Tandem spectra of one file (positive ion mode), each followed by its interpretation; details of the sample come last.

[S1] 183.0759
{65.0418, 5}; {92.0508, 9}; {109.0773, 4}; {120.0451, 5} (C7H6NO+ (CH5NO2 lost)); {137.0709, 100} (C7H9N2O+ (CH2O2 lost)); {165.0658, 53} (C8H9N2O2+ (H2O lost)); {183.0770, 40} (C8H11N2O3+ precursor)
Identity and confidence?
Ion C8H11N2O3+, likely [M+H]+ of C8H10N2O3; structure open. Confidence 0.95. It comes off at 0.3 min.

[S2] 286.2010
{56.0535, 4}; {59.0633, 4}; {71.0892, 6}; {99.0805, 5} (C6H11O+ (C9H17NO3 lost)); {110.0610, 15} (C6H8NO+ (C9H20O3 lost)); {112.0402, 13} (C5H6NO2+ (C10H22O2 lost)); {153.0602, 5}; {153.0916, 5} (C9H13O2+ (C6H15NO2 lost)); {154.0890, 7}; {170.1165, 8}; {178.1222, 13}; {180.1385, 7} (C11H18NO+ (C4H10O3 lost)); {182.1171, 8} (C10H16NO2+ (C5H12O2 lost)); {190.1224, 5} (C12H16NO+ (C3H12O3 lost)); {196.1313, 12}; {208.1326, 83} (C12H18NO2+ (C3H10O2 lost)); {208.1552, 5} (C9H22NO4+ (C6H6 lost)); {226.1424, 28}; {233.1528, 4} (C15H21O2+ (2 H2O + NH3 lost)); {250.1804, 14} (C15H24NO2+ (2 H2O lost)); {251.1980, 13}; {268.1907, 100} (C15H26NO3+ (H2O lost)); {269.2111, 16}; {286.2017, 51} (C15H28NO4+ precursor)
Annotation?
The ion is C15H28NO4+. Confidence 0.99. It comes off at 0.5 min.

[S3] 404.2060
{69.0357, 4}; {93.0718, 5}; {105.0710, 40} (C8H9+); {121.0648, 37} (C8H9O+); {129.0552, 6} (C6H9O3+); {147.0659, 8} (C6H11O4+); {267.1213, 17} (C14H19O5+ (C8H11NO lost)); {387.1805, 100} (C22H27O6+ (NH3 lost)); {404.2055, 20} (C22H30NO6+ precursor)
Annotation?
Ion C22H30NO6+, likely [M+NH4]+ of C22H26O6; structure open. Confidence 0.99. It comes off at 0.5 min.
Chance of each structure for C22H26O6 [M+NH4]+: Cc1ccc(C2OC3COC(c4ccc(C)cc4)OC3C(C(O)CO)O2)cc1 47% | Cc1cccc(C2OC3COC(c4cccc(C)c4)OC3C(C(O)CO)O2)c1 6% | Cc1ccccc1C1OC2COC(c3ccccc3C)OC2C(C(O)CO)O1 5% | Cc1ccc(C2OCC(C3OC(c4ccc(C)cc4)OC3C(O)CO)O2)cc1 4% | not listed 38%

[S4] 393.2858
{209.1283, 6} (C11H17N2O2+ (C10H20N2O lost)); {275.1753, 5} (C16H23N2O2+ (C5H14N2O lost)); {292.2020, 9} (C16H26N3O2+ (C5H11NO lost)); {293.1862, 10} (C16H25N2O3+ (C5H12N2 lost)); {302.1865, 14} (C19H26O3+•); {375.0741, 5}; {376.2599, 100} (C21H34N3O3+ (NH3 lost)); {377.0814, 19}; {377.2550, 5} (C20H33N4O3+ (CH4 lost)); {377.3769, 7}; {393.2860, 9} (C21H37N4O3+ precursor)
Identity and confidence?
The ion is C21H37N4O3+. Class: Benzene and substituted derivatives. Confidence 0.97. It comes off at 0.5 min.

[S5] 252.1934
{53.0449, 2}; {69.0746, 4}; {79.0546, 2} (C6H7+ (C9H19NO2 lost)); {80.0505, 26} (C5H6N+ (C10H20O2 lost)); {82.0686, 5}; {95.0858, 1} (C7H11+ (C8H15NO2 lost)); {98.0609, 19} (C5H8NO+ (C10H18O lost)); {107.0842, 3}; {109.0433, 1}; {110.0620, 4}; {118.0654, 2} (C8H8N+ (C7H18O2 lost)); {122.0588, 3}; {124.0781, 2}; {132.0798, 7}; {133.0910, 3}; {135.1121, 2}; {143.0819, 3}; {165.1249, 2}; {169.0928, 2}; {169.1084, 3}; {190.1582, 30} (C13H20N+ (C2H6O2 lost)); {192.1046, 1}; {192.1414, 2}; {196.1435, 1}; {208.1692, 18} (C13H22NO+ (C2H4O lost)); {216.1744, 2} (C15H22N+ (2 H2O lost)); {234.1564, 3}; {234.1842, 34} (C15H24NO+ (H2O lost)); {235.1569, 4}; {235.1985, 2}; {252.1968, 100} (C15H26NO2+ precursor)
Identity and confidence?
The ion is C15H26NO2+. Confidence 0.99. It comes off at 0.6 min.

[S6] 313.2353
{81.0714, 5}; {91.0561, 6}; {133.0995, 7}; {141.1263, 16}; {149.0226, 11}; {151.1126, 5} (C10H15O+ (C8H18O3 lost)); {153.1276, 4} (C10H17O+ (C8H16O3 lost)); {163.1100, 4}; {169.1215, 6} (C10H17O2+ (C8H16O2 lost)); {171.1046, 5}; {185.0880, 5}; {241.1922, 4}; {277.2155, 39} (C18H29O2+ (2 H2O lost)); {295.2277, 100} (C18H31O3+ (H2O lost)); {313.2359, 49} (C18H33O4+ precursor)
What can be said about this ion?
The ion is C18H33O4+. This ion alone may not settle the call. Confidence 0.92. It comes off at 0.6 min.

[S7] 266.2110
{55.0596, 1}; {67.0563, 1}; {79.0566, 2}; {91.0558, 2}; {93.0701, 2} (C7H9+ (C9H19NO2 lost)); {94.0658, 3} (C6H8N+ (C10H20O2 lost)); {105.0695, 2} (C8H9+ (C8H19NO2 lost)); {108.0815, 2} (C7H10N+ (C9H18O2 lost)); {118.0644, 3} (C8H8N+ (C8H20O2 lost)); {119.0858, 1} (C9H11+ (C7H17NO2 lost)); {122.0603, 2} (C7H8NO+ (C9H20O lost)); {122.0953, 1}; {136.0755, 14} (C8H10NO+ (C8H18O lost)); {150.1274, 3} (C10H16N+ (C6H12O2 lost)); {164.1434, 1} (C11H18N+ (C5H10O2 lost)); {166.1586, 2} (C11H20N+ (C5H8O2 lost)); {178.1584, 17} (C12H20N+ (C4H8O2 lost)); {206.1537, 12} (C13H20NO+ (C3H8O lost)); {224.1644, 28} (C13H22NO2+ (C3H6 lost)); {266.2112, 100} (C16H28NO2+ precursor)
Best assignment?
The ion is C16H28NO2+. Confidence 0.94. It comes off at 0.8 min.

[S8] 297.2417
{55.0553, 5}; {67.0574, 10}; {79.0583, 11}; {81.0722, 17}; {83.0840, 4}; {95.0857, 15} (C7H11+); {99.0822, 10}; {113.1021, 5}; {119.0862, 7} (C9H11+ (C9H22O3 lost)); {121.1025, 10}; {123.0809, 5} (C8H11O+ (C10H22O2 lost)); {135.1164, 12} (C10H15+ (C8H18O3 lost)); {137.1336, 5}; {145.0988, 5}; {147.1172, 15} (C11H15+ (C7H18O3 lost)); {153.0916, 5} (C9H13O2+ (C9H20O lost)); {153.1262, 14}; {159.1191, 7}; {169.1242, 4}; {169.1588, 5} (C11H21O+ (C7H12O2 lost)); {173.1315, 7}; {183.1382, 33} (C11H19O2+ (C7H14O lost)); {191.1660, 12}; {219.2150, 10}; {233.2282, 8}; {237.1902, 11}; {251.2319, 7}; {261.2224, 30} (C18H29O+ (2 H2O lost)); {279.2314, 100} (C18H31O2+ (H2O lost)); {279.2560, 13}; {281.0517, 11}; {297.2442, 79} (C18H33O3+ precursor)
What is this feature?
The ion is C18H33O3+. Confidence 1.00. It comes off at 0.9 min.

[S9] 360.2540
{105.0340, 19} (C7H5O+); {163.0749, 100} (C10H11O2+ (C12H23NO lost)); {343.1537, 16}
Best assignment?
The ion is C22H34NO3+. Confidence 0.96. It comes off at 1.0 min.

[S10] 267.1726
{80.9754, 5}; {98.9848, 100} (H4O4P+ (C12H24 lost)); {155.0462, 23} (C4H12O4P+ (C8H16 lost)); {211.1088, 19} (C8H20O4P+ (piece *OP(=O)(OCCCC)OCCCC)); {267.1713, 36} (C12H28O4P+ precursor)
Identity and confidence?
C12H27O4P, seen as [M+H]+; assigned to Tributyl phosphate, CCCCOP(=O)(OCCCC)OCCCC. Confidence 0.92. It comes off at 1.2 min.
Chance of each structure for C12H27O4P [M+H]+: Tributyl phosphate, CCCCOP(=O)(OCCCC)OCCCC 92% | not listed 8%

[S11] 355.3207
{57.0784, 12}; {69.0723, 9}; {71.0882, 5}; {83.0850, 7} (C6H11+); {95.0885, 6}; {97.0994, 12}; {109.1004, 5} (C8H13+); {111.1164, 5} (C8H15+); {125.1354, 6}; {141.1275, 6} (C9H17O+); {175.0079, 5}; {221.1949, 8}; {231.0751, 12}; {287.1378, 7}; {295.2593, 7}; {309.3202, 5}; {319.2975, 17}; {319.3100, 9}; {337.3114, 100} (C22H41O2+ (H2O lost)); {355.3198, 53} (C22H43O3+ precursor)
Annotation?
The ion is C22H43O3+. Confidence 0.94. It comes off at 1.2 min.
Chance of each structure for C22H42O3 [M+H]+: 3-hexyl-4-hydroxy-6-undecyloxan-2-one, CCCCCCCCCCCC1CC(O)C(CCCCCC)C(=O)O1 7% | 3-hexyl-4-[(2R)-2-hydroxytridecyl]oxetan-2-one, CCCCCCCCCCCC(O)CC1OC(=O)C1CCCCCC 6% | not listed 87%

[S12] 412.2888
{95.0893, 3}; {104.0539, 14} (C4H10NS+); {133.0322, 21} (C5H9O2S+); {150.0582, 52} (C5H12NO2S+); {184.0746, 3}; {217.0157, 12}; {218.0219, 18}; {232.9813, 4}; {318.2799, 3} (C21H36NO+ (C2H6O2S lost)); {352.0455, 3}; {352.2520, 3}; {364.2848, 19} (C22H38NO3+ (CH4S lost)); {366.2794, 10}; {394.2740, 8}; {412.2875, 100} (C23H42NO3S+ precursor)
Which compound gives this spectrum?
Ion C23H42NO3S+, likely [M+H]+ of C23H41NO3S; structure open. Confidence 0.97. It comes off at 1.2 min.

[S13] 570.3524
{104.1075, 2} (C5H14NO+); {184.0729, 46} (C5H15NO4P+); {195.0339, 7}; {227.1992, 2}; {344.1922, 2}; {376.2969, 4} (C20H43NO3P+ (C10H10O4 lost)); {497.1513, 9}; {542.2408, 2}; {552.3408, 5}; {570.3549, 100} (C30H53NO7P+ precursor)
Identity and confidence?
lysophosphatidylcholine; LPC 22:5; C30H52NO7P; [M+H]+. It comes off at 1.4 min.

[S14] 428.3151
{81.0733, 4}; {120.0807, 41} (C8H10N+); {166.0858, 54} (C9H12NO2+); {266.3118, 5}; {267.1622, 100} (C18H21NO+•); {285.1733, 7}; {327.1847, 18}; {382.3056, 7}; {410.2932, 7}; {428.3173, 60} (C27H42NO3+ precursor)
Annotation?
Ion C27H42NO3+, likely [M+H]+ of C27H41NO3; structure open. Confidence 0.92. It comes off at 1.4 min.

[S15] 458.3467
{89.0613, 5}; {121.0649, 7} (C8H9O+); {133.0862, 13}; {165.0893, 12}; {209.1161, 4} (C12H17O3+); {247.2027, 3}; {291.2309, 8}; {315.1804, 45} (C16H27O6+ (C9H21N lost)); {415.2147, 4}; {441.3217, 75} (C25H45O6+ (NH3 lost)); {458.3450, 100} (C25H48NO6+ precursor)
What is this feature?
Ion C25H48NO6+, likely [M+NH4]+ of C25H44O6; structure open. Confidence 0.98. It comes off at 1.5 min.
Chance of each structure for C25H44O6 [M+NH4]+: CCCCCCC(C)(C)c1ccc(OCCOCCOCCOCCOCCO)cc1 50% | CCCCCCCCCc1ccc(OCCOCCOCCOCCOCCO)cc1 6% | CCC(C)CCC(CC)c1ccc(OCCOCCOCCOCCOCCO)cc1 4% | CCCCCC(C)(CC)c1ccc(OCCOCCOCCOCCOCCO)cc1 4% | not listed 36%

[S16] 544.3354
{146.9821, 9} (C2H5NaO4P+); {184.0714, 2}; {339.2905, 11} (C21H39O3+); {361.2712, 2} (C21H38NaO3+ (C5H14NO4P lost)); {485.2635, 35} (C23H43NaO7P+ (C3H9N lost)); {544.3370, 100} (C26H52NNaO7P+ precursor)
What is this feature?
Ion C26H52NNaO7P+, likely [M+Na]+ of C26H52NO7P; structure open. Confidence 0.98. It comes off at 1.6 min.

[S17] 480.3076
{104.1076, 4}; {184.0740, 4}; {308.2935, 6} (C20H38NO+ (C3H9O6P lost)); {339.2898, 100} (C21H39O3+ (C2H8NO4P lost)); {462.2989, 20} (C23H45NO6P+ (H2O lost))
What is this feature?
Lipid: LPE 18:1 (C23H46NO7P, [M+H]+). It comes off at 1.8 min.

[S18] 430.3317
{120.0809, 48} (C8H10N+); {149.0598, 2} (C9H9O2+); {166.0861, 51} (C9H12NO2+); {233.1164, 4} (C14H17O3+ (C13H27N lost)); {372.0571, 11}; {395.2845, 3}; {412.3157, 12}; {430.3305, 100} (C27H44NO3+ precursor)
What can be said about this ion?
Ion C27H44NO3+, likely [M+H]+ of C27H43NO3; structure open. Confidence 0.94. It comes off at 1.9 min.

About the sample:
Species named by the depositors: Homo sapiens/Rattus norvegicus
Sample metadata: method: QTOF positive mode
Data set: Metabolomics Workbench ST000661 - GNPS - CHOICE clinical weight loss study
